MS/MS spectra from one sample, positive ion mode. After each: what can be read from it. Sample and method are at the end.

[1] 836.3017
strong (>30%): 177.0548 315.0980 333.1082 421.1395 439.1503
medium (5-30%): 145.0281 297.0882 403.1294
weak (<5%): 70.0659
Unassigned. Elutes at 3.8 min.

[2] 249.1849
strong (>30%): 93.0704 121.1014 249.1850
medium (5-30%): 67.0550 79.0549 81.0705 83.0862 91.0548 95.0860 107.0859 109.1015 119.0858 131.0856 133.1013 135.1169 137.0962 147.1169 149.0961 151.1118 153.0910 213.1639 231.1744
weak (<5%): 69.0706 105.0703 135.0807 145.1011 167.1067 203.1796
Composition C16H25O2+; not identified further. Elutes at 3.9 min.
Annotated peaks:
- 67.0550 = C5H7+
- 69.0706 = C5H9+
- 79.0549 = C6H7+
- 81.0705 = C6H9+
- 83.0862 = C6H11+
- 91.0548 = C7H7+
- 93.0704 = C7H9+
- 95.0860 = C7H11+
- 105.0703 = C8H9+
- 107.0859 = C8H11+
- 109.1015 = C8H13+
- 119.0858 = C9H11+
- 121.1014 = C9H13+
- 131.0856 = C10H11+
- 133.1013 = C10H13+
- 135.0807 = C9H11O+
- 135.1169 = C10H15+
- 137.0962 = C9H13O+
- 145.1011 = C11H13+
- 147.1169 = C11H15+
- 149.0961 = C10H13O+
- 151.1118 = C10H15O+
- 153.0910 = C9H13O2+
- 167.1067 = C10H15O2+
- 203.1796 = C15H23+
- 213.1639 = C16H21+
- 231.1744 = C16H23O+
- 249.1850 = precursor

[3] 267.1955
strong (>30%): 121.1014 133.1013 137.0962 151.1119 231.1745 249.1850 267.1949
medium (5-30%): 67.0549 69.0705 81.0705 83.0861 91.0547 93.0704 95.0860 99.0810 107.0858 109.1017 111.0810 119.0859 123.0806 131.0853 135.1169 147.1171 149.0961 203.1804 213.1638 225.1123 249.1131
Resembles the [M+H-2H2O]+ spectrum of FA 18:2;O3 (m/z 293.2111); the precursor differs by -C2H2. (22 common, 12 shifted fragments) That gives C16H27O3+. The scaffold is a hypothesis. Elutes at 3.9 min.
Annotated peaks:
- 67.0549 = C5H7+
- 69.0705 = C5H9+
- 81.0705 = C6H9+
- 83.0861 = C6H11+
- 91.0547 = C7H7+
- 93.0704 = C7H9+
- 95.0860 = C7H11+
- 99.0810 = C6H11O+
- 107.0858 = C8H11+
- 109.1017 = C8H13+
- 111.0810 = C7H11O+
- 119.0859 = C9H11+
- 121.1014 = C9H13+
- 123.0806 = C8H11O+
- 131.0853 = C10H11+
- 133.1013 = C10H13+
- 135.1169 = C10H15+
- 137.0962 = C9H13O+
- 147.1171 = C11H15+
- 149.0961 = C10H13O+
- 151.1119 = C10H15O+
- 203.1804 = C15H23+
- 213.1638 = C16H21+
- 231.1745 = C16H23O+
- 249.1850 = C16H25O2+
- 267.1949 = precursor

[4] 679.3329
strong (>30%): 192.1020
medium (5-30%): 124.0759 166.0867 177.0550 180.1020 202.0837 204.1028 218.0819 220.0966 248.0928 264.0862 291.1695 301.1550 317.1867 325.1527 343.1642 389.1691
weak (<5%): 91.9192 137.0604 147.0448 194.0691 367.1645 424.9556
No confident match or formula. Elutes at 3.9 min.

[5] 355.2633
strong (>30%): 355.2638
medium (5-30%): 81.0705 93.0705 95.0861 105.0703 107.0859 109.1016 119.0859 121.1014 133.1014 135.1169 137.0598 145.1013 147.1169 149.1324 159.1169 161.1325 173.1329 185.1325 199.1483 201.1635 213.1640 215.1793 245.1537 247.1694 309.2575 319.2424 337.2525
Composition C24H35O2+; not identified further. Elutes at 3.9 min.
Annotated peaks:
- 81.0705 = C6H9+
- 93.0705 = C7H9+
- 95.0861 = C7H11+
- 105.0703 = C8H9+
- 107.0859 = C8H11+
- 109.1016 = C8H13+
- 119.0859 = C9H11+
- 121.1014 = C9H13+
- 133.1014 = C10H13+
- 135.1169 = C10H15+
- 137.0598 = C8H9O2+
- 145.1013 = C11H13+
- 147.1169 = C11H15+
- 149.1324 = C11H17+
- 159.1169 = C12H15+
- 161.1325 = C12H17+
- 173.1329 = C13H17+
- 185.1325 = C14H17+
- 199.1483 = C15H19+
- 201.1635 = C15H21+
- 213.1640 = C16H21+
- 215.1793 = C16H23+
- 245.1537 = C16H21O2+
- 247.1694 = C16H23O2+
- 309.2575 = C23H33+
- 319.2424 = C24H31+
- 337.2525 = C24H33O+
- 355.2638 = precursor

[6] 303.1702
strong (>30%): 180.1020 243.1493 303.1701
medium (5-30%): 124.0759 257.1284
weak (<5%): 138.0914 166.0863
C17H23N2O3+; most likely C17H22N2O3 as [M+H]+. No structure assigned. Class: Tetrapyrroles and derivatives. Elutes at 4.0 min.
Annotated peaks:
- 124.0759 = C7H10NO+
- 138.0914 = C8H12NO+
- 166.0863 = C9H12NO2+
- 180.1020 = C10H14NO2+
- 243.1493 = C15H19N2O+
- 257.1284 = C15H17N2O2+
- 303.1701 = precursor
Possible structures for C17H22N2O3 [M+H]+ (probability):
- CCC1=C(C)C(=O)NC1=Cc1[nH]c(C)c(CCC(=O)O)c1C, p=0.17
- CCC1=C(C)C(=O)NC1=Cc1[nH]c(C)c(CC(=O)OC)c1C, p=0.04
- C=CC1=C(C)C(Cc2[nH]cc(CCC(=O)OC)c2C)NC1=O, p=0.04
- not listed, p=0.75

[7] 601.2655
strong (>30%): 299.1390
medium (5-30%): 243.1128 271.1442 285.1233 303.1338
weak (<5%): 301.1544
Composition C33H37N4O7+; not identified further. Class: Tetrapyrroles and derivatives. Elutes at 4.0 min.
Annotated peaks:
- 243.1128 = C14H15N2O2+
- 271.1442 = C16H19N2O2+
- 285.1233 = C16H17N2O3+
- 299.1390 = C17H19N2O3+
- 301.1544 = C17H21N2O3+
- 303.1338 = C16H19N2O4+

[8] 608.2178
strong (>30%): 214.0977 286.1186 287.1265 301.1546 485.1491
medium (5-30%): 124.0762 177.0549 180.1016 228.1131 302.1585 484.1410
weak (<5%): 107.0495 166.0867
No confident match or formula. Elutes at 4.0 min.

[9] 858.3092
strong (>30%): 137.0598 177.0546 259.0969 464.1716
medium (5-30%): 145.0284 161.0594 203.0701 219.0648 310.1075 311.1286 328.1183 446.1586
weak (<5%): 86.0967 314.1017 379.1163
Not annotated. Elutes at 4.0 min.

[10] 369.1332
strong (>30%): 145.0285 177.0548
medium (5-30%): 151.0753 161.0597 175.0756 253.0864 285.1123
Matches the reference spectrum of curcumin. Formula C21H20O6, ion [M+H]+, structure COc1cc(C=CC(=O)CC(=O)C=Cc2ccc(O)c(OC)c2)ccc1O. Ambiguous: COc1cc(C=CC(=O)C=C(O)C=Cc2ccc(O)c(OC)c2)ccc1O fits too. Elutes at 4.1 min.
Annotated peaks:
- 145.0285 = C9H5O2+
- 151.0753 = C9H11O2+
- 161.0597 = C10H9O2+
- 175.0756 = C11H11O2+
- 177.0548 = C10H9O3+
- 253.0864 = C16H13O3+
- 285.1123 = C17H17O4+

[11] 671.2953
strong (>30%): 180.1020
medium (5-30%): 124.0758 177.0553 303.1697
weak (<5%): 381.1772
Unassigned. Elutes at 4.1 min.

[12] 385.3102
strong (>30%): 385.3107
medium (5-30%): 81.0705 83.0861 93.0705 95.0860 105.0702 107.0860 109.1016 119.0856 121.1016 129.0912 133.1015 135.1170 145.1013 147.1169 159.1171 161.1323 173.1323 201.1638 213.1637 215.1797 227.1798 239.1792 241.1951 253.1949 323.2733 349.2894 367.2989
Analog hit: 24-oxocholesterol (LMST01010133) | CC(C)C(=O)CCC(C)C1CCC2C3CC=C4CC(O)CCC4(C)C3CCC12C | [M+H-H2O]+ | delta +1.9793 | +O -CH2. (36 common, 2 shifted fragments) Ion formula C26H41O2+. Treat the relationship as a lead only. Elutes at 4.1 min.
Annotated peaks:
- 81.0705 = C6H9+
- 83.0861 = C6H11+
- 93.0705 = C7H9+
- 95.0860 = C7H11+
- 105.0702 = C8H9+
- 107.0860 = C8H11+
- 109.1016 = C8H13+
- 119.0856 = C9H11+
- 121.1016 = C9H13+
- 129.0912 = C7H13O2+
- 133.1015 = C10H13+
- 135.1170 = C10H15+
- 145.1013 = C11H13+
- 147.1169 = C11H15+
- 159.1171 = C12H15+
- 161.1323 = C12H17+
- 173.1323 = C13H17+
- 201.1638 = C15H21+
- 213.1637 = C16H21+
- 215.1797 = C16H23+
- 239.1792 = C18H23+
- 253.1949 = C19H25+
- 367.2989 = C26H39O+
- 385.3107 = precursor

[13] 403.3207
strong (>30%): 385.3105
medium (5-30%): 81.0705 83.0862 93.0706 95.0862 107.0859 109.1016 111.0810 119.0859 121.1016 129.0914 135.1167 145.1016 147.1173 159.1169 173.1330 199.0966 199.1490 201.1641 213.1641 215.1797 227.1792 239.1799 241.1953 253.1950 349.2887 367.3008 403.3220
Composition C26H43O3+; not identified further. Class: Steroids and steroid derivatives. Elutes at 4.2 min.
Annotated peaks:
- 81.0705 = C6H9+
- 83.0862 = C6H11+
- 93.0706 = C7H9+
- 95.0862 = C7H11+
- 107.0859 = C8H11+
- 109.1016 = C8H13+
- 111.0810 = C7H11O+
- 119.0859 = C9H11+
- 121.1016 = C9H13+
- 129.0914 = C7H13O2+
- 135.1167 = C10H15+
- 145.1016 = C11H13+
- 147.1173 = C11H15+
- 159.1169 = C12H15+
- 173.1330 = C13H17+
- 199.1490 = C15H19+
- 201.1641 = C15H21+
- 213.1641 = C16H21+
- 215.1797 = C16H23+
- 227.1792 = C17H23+
- 241.1953 = C18H25+
- 349.2887 = C26H37+
- 367.3008 = C26H39O+
- 385.3105 = C26H41O2+
- 403.3220 = precursor

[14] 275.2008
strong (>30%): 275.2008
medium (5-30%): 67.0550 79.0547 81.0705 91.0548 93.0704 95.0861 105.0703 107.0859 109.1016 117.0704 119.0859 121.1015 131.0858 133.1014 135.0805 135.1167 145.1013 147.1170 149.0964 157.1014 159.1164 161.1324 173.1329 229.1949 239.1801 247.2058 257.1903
Composition C18H27O2+; not identified further. Class: Fatty Acyls. Elutes at 4.2 min.
Annotated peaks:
- 67.0550 = C5H7+
- 79.0547 = C6H7+
- 81.0705 = C6H9+
- 91.0548 = C7H7+
- 93.0704 = C7H9+
- 95.0861 = C7H11+
- 105.0703 = C8H9+
- 107.0859 = C8H11+
- 109.1016 = C8H13+
- 117.0704 = C9H9+
- 119.0859 = C9H11+
- 121.1015 = C9H13+
- 131.0858 = C10H11+
- 133.1014 = C10H13+
- 135.0805 = C9H11O+
- 135.1167 = C10H15+
- 145.1013 = C11H13+
- 147.1170 = C11H15+
- 149.0964 = C10H13O+
- 157.1014 = C12H13+
- 159.1164 = C12H15+
- 161.1324 = C12H17+
- 173.1329 = C13H17+
- 229.1949 = C17H25+
- 239.1801 = C18H23+
- 247.2058 = C17H27O+
- 257.1903 = C18H25O+
- 275.2008 = precursor

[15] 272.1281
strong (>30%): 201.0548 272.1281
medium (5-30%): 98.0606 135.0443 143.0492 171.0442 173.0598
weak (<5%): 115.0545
Level 3: C16H17NO3 | [M+H]+ | Piperyline or isomer | O=C(C=CC=Cc1ccc2c(c1)OCO2)N1CCCC1. Class: Organoheterocyclic compounds / Benzodioxoles. Elutes at 4.2 min.
Annotated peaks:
- 98.0606 = C5H8NO+
- 115.0545 = C9H7+
- 135.0443 = C8H7O2+
- 143.0492 = C10H7O+
- 171.0442 = C11H7O2+
- 173.0598 = C11H9O2+
- 201.0548 = C12H9O3+
- 272.1281 = precursor

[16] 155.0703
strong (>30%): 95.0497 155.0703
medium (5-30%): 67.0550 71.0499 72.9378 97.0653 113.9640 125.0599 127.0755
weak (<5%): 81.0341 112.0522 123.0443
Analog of 3,4-Dimethoxy-5-hydroxybenzaldehyde (COc1cc(C=O)cc(O)c1OC); mass difference -27.9949, -CO. 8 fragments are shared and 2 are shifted. Formula C8H10O3, [M+H]+. The link is tentative. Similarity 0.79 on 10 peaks. Elutes at 4.3 min.
Annotated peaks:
- 67.0550 = C5H7+
- 95.0497 = C6H7O+
- 123.0443 = C7H7O2+
- 127.0755 = C7H11O2+
- 155.0703 = precursor

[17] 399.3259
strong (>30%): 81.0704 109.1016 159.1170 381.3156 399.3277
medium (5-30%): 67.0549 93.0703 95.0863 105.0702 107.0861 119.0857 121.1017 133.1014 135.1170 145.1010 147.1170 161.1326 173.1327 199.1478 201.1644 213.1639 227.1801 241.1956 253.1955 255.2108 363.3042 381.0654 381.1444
Composition C27H43O2+; not identified further. Class: Steroids and steroid derivatives. Elutes at 4.3 min.
Annotated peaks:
- 67.0549 = C5H7+
- 81.0704 = C6H9+
- 93.0703 = C7H9+
- 95.0863 = C7H11+
- 105.0702 = C8H9+
- 107.0861 = C8H11+
- 109.1016 = C8H13+
- 119.0857 = C9H11+
- 121.1017 = C9H13+
- 133.1014 = C10H13+
- 135.1170 = C10H15+
- 145.1010 = C11H13+
- 147.1170 = C11H15+
- 159.1170 = C12H15+
- 161.1326 = C12H17+
- 173.1327 = C13H17+
- 199.1478 = C15H19+
- 201.1644 = C15H21+
- 213.1639 = C16H21+
- 227.1801 = C17H23+
- 241.1956 = C18H25+
- 253.1955 = C19H25+
- 255.2108 = C19H27+
- 363.3042 = C27H39+
- 381.3156 = C27H41O+
- 399.3277 = precursor

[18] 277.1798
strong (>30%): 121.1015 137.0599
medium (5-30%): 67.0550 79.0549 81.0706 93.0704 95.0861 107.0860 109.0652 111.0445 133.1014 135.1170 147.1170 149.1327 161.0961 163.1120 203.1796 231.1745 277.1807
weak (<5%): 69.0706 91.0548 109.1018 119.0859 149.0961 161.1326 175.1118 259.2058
Composition C17H25O3+; not identified further. Elutes at 4.3 min.
Annotated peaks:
- 67.0550 = C5H7+
- 69.0706 = C5H9+
- 79.0549 = C6H7+
- 81.0706 = C6H9+
- 91.0548 = C7H7+
- 93.0704 = C7H9+
- 95.0861 = C7H11+
- 107.0860 = C8H11+
- 109.0652 = C7H9O+
- 109.1018 = C8H13+
- 111.0445 = C6H7O2+
- 119.0859 = C9H11+
- 121.1015 = C9H13+
- 133.1014 = C10H13+
- 135.1170 = C10H15+
- 137.0599 = C8H9O2+
- 147.1170 = C11H15+
- 149.0961 = C10H13O+
- 149.1327 = C11H17+
- 161.0961 = C11H13O+
- 161.1326 = C12H17+
- 163.1120 = C11H15O+
- 175.1118 = C12H15O+
- 203.1796 = C15H23+
- 231.1745 = C16H23O+
- 277.1807 = precursor

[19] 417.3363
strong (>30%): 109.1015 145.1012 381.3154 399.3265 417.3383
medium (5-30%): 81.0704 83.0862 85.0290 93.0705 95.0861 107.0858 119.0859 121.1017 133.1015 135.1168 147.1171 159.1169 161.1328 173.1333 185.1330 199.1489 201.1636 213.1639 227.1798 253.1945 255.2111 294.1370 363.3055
Composition C27H45O3+; not identified further. Class: Steroids and steroid derivatives. Elutes at 4.3 min.
Annotated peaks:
- 81.0704 = C6H9+
- 83.0862 = C6H11+
- 85.0290 = C4H5O2+
- 93.0705 = C7H9+
- 95.0861 = C7H11+
- 107.0858 = C8H11+
- 109.1015 = C8H13+
- 119.0859 = C9H11+
- 121.1017 = C9H13+
- 133.1015 = C10H13+
- 135.1168 = C10H15+
- 145.1012 = C11H13+
- 147.1171 = C11H15+
- 159.1169 = C12H15+
- 161.1328 = C12H17+
- 173.1333 = C13H17+
- 185.1330 = C14H17+
- 199.1489 = C15H19+
- 201.1636 = C15H21+
- 213.1639 = C16H21+
- 227.1798 = C17H23+
- 255.2111 = C19H27+
- 363.3055 = C27H39+
- 381.3154 = C27H41O+
- 399.3265 = C27H43O2+
- 417.3383 = precursor

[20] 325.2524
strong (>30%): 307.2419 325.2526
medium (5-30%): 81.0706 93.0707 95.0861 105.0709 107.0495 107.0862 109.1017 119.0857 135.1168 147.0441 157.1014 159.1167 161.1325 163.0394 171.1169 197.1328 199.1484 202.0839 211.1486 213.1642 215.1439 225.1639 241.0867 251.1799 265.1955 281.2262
Composition C23H33O+; not identified further. Elutes at 4.4 min.
Annotated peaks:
- 81.0706 = C6H9+
- 93.0707 = C7H9+
- 95.0861 = C7H11+
- 105.0709 = C8H9+
- 107.0495 = C7H7O+
- 107.0862 = C8H11+
- 109.1017 = C8H13+
- 119.0857 = C9H11+
- 135.1168 = C10H15+
- 157.1014 = C12H13+
- 159.1167 = C12H15+
- 161.1325 = C12H17+
- 171.1169 = C13H15+
- 197.1328 = C15H17+
- 199.1484 = C15H19+
- 211.1486 = C16H19+
- 213.1642 = C16H21+
- 215.1439 = C15H19O+
- 225.1639 = C17H21+
- 251.1799 = C19H23+
- 265.1955 = C20H25+
- 281.2262 = C21H29+
- 307.2419 = C23H31+
- 325.2526 = precursor

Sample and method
Organism: Homo sapiens
Acquired on: Q Exactive
Sample: extract: methanol-water (1:1); material: feces; treatment: anti-inflammatory diet; clinical group: rheumatoid arthritis; method: C18 reverse phase, ESI positive, Q Exactive; time: visit T2
Title: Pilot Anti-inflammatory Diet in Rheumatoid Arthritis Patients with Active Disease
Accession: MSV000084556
